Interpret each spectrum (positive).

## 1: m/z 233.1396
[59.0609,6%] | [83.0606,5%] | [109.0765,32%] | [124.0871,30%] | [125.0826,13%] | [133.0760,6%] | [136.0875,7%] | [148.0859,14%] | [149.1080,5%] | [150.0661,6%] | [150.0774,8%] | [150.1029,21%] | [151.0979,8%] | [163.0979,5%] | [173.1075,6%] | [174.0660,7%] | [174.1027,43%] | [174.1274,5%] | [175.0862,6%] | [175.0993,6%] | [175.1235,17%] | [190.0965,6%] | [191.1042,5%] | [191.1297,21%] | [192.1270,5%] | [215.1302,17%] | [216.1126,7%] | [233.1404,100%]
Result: Best ion formula, uncertain: C12H17N4O+. Confidence 0.78. Retention 5.8 min.
Assigned peaks: 59.0609 C2H7N2+ (C10H10N2O lost); 83.0606 C4H7N2+ (C8H10N2O lost); 109.0765 C6H9N2+ (C6H8N2O lost); 124.0871 C6H10N3+ (C6H7NO lost); 125.0826 C5H9N4+ (C7H8O lost); 133.0760 C8H9N2+ (C4H8N2O lost); 136.0875 C7H10N3+ (C5H7NO lost); 149.1080 C9H13N2+ (C3H4N2O lost); 150.0661 C7H8N3O+ (C5H9N lost); 150.1029 C8H12N3+ (C4H5NO lost); 151.0979 C7H11N4+ (C5H6O lost); 163.0979 C8H11N4+ (C4H6O lost); 173.1075 C11H13N2+ (CH4N2O lost); 174.0660 C9H8N3O+ (C3H9N lost); 174.1027 C10H12N3+ (C2H5NO lost); 175.0862 C10H11N2O+ (C2H6N2 lost); 175.0993 C11H13NO+•; 175.1235 C11H15N2+ (CH2N2O lost); 190.0965 C10H12N3O+ (C2H5N lost); 191.1042 C10H13N3O+•; 191.1297 C10H15N4+ (C2H2O lost); 215.1302 C12H15N4+ (H2O lost); 216.1126 C12H14N3O+ (NH3 lost); 233.1404 C12H17N4O+ precursor

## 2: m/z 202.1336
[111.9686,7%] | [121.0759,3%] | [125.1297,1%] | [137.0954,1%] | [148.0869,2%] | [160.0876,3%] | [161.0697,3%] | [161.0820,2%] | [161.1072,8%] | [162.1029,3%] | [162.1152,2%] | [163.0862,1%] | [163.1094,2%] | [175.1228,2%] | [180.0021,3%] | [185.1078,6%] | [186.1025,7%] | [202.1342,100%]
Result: Composition C12H16N3+; not identified further. Confidence 0.98. Retention 5.8 min.
Assigned peaks: 121.0759 C7H9N2+ (C5H7N lost); 137.0954 C7H11N3+•; 148.0869 C8H10N3+ (C4H6 lost); 160.0876 C9H10N3+ (C3H6 lost); 161.1072 C10H13N2+ (C2H3N lost); 162.1029 C9H12N3+ (C3H4 lost); 162.1152 C10H14N2+•; 175.1228 C11H15N2+ (HCN lost); 185.1078 C12H13N2+ (NH3 lost); 186.1025 C11H12N3+ (CH4 lost); 202.1342 C12H16N3+ precursor

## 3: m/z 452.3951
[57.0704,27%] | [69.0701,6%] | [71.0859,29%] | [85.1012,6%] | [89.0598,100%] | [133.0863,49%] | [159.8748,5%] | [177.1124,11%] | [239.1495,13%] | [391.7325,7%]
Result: Ion C24H54NO6+, likely [M+NH4]+ of C24H50O6; structure open. Class: Organooxygen compounds. Confidence 0.97. Retention 10.8 min.
Candidates for C24H50O6 [M+NH4]+, with the chance of each: CCCCCCCCCCCCCCOCCOCCOCCOCCOCCO 0.54; not listed 0.46
Assigned peaks: 57.0704 C4H9+; 69.0701 C5H9+; 71.0859 C5H11+; 85.1012 C6H13+; 239.1495 C10H23O6+

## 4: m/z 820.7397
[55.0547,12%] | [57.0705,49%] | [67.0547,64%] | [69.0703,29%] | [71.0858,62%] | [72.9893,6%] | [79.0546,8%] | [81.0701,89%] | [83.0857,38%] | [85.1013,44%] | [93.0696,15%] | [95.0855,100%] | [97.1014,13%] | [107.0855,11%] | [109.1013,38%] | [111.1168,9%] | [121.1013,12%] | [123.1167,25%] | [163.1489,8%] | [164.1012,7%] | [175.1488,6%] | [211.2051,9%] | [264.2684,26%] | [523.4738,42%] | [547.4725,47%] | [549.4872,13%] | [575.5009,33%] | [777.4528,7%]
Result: Composition C51H98NO6+; not identified further. Confidence 1.00. Retention 3.7 min.
Assigned peaks: 55.0547 C4H7+; 57.0705 C4H9+; 67.0547 C5H7+; 69.0703 C5H9+; 71.0858 C5H11+; 79.0546 C6H7+; 81.0701 C6H9+; 83.0857 C6H11+; 85.1013 C6H13+; 93.0696 C7H9+; 95.0855 C7H11+; 97.1014 C7H13+; 107.0855 C8H11+; 109.1013 C8H13+; 111.1168 C8H15+; 121.1013 C9H13+; 123.1167 C9H15+; 163.1489 C12H19+; 175.1488 C13H19+; 211.2051 C14H27O+; 264.2684 C18H34N+; 523.4738 C33H63O4+; 547.4725 C35H63O4+; 549.4872 C35H65O4+; 575.5009 C37H67O4+

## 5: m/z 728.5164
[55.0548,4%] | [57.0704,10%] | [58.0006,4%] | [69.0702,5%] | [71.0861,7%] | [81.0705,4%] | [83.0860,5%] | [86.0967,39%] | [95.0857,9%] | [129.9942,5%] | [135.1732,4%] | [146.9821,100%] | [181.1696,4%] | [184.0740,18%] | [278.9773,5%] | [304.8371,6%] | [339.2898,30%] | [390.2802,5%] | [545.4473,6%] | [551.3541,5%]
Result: C38H76NNaO8P+ fits the precursor and fragments; [M+Na]+ of C38H76NO8P. Structure not assigned. Retention 10.6 min.
Assigned peaks: 55.0548 C4H7+; 57.0704 C4H9+; 69.0702 C5H9+; 71.0861 C5H11+; 83.0860 C6H11+; 86.0967 C5H12N+; 95.0857 C7H11+; 146.9821 C2H5NaO4P+; 339.2898 C21H39O3+; 390.2802 C27H36NO+

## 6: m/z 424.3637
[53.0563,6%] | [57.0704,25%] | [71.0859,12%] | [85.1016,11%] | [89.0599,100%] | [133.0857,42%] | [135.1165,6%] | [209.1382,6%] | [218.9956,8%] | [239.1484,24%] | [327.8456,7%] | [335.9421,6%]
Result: Laureth-5, CCCCCCCCCCCCOCCOCCOCCOCCOCCO or a close isomer (C22H46O6, [M+NH4]+). Class: Organooxygen compounds. Confidence 0.90. Retention 10.7 min.
Candidates for C22H46O6 [M+NH4]+, with the chance of each: Laureth-5, CCCCCCCCCCCCOCCOCCOCCOCCOCCO 0.44; CCCCCC(C)CCCCCOCCOCCOCCOCCOCCO 0.07; CCCCCCCCC(C)CCOCCOCCOCCOCCOCCO 0.06; CCCCCCC(C)CCCCOCCOCCOCCOCCOCCO 0.03; not listed 0.40
Assigned peaks: 57.0704 C4H9+; 71.0859 C5H11+; 85.1016 C6H13+; 135.1165 C10H15+; 209.1382 C9H21O5+; 239.1484 C10H23O6+ (C12H27N lost)

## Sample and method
Acquired on: Q Exactive
Run type: blank
Study: ABX 3D Mouse Plates 22-28
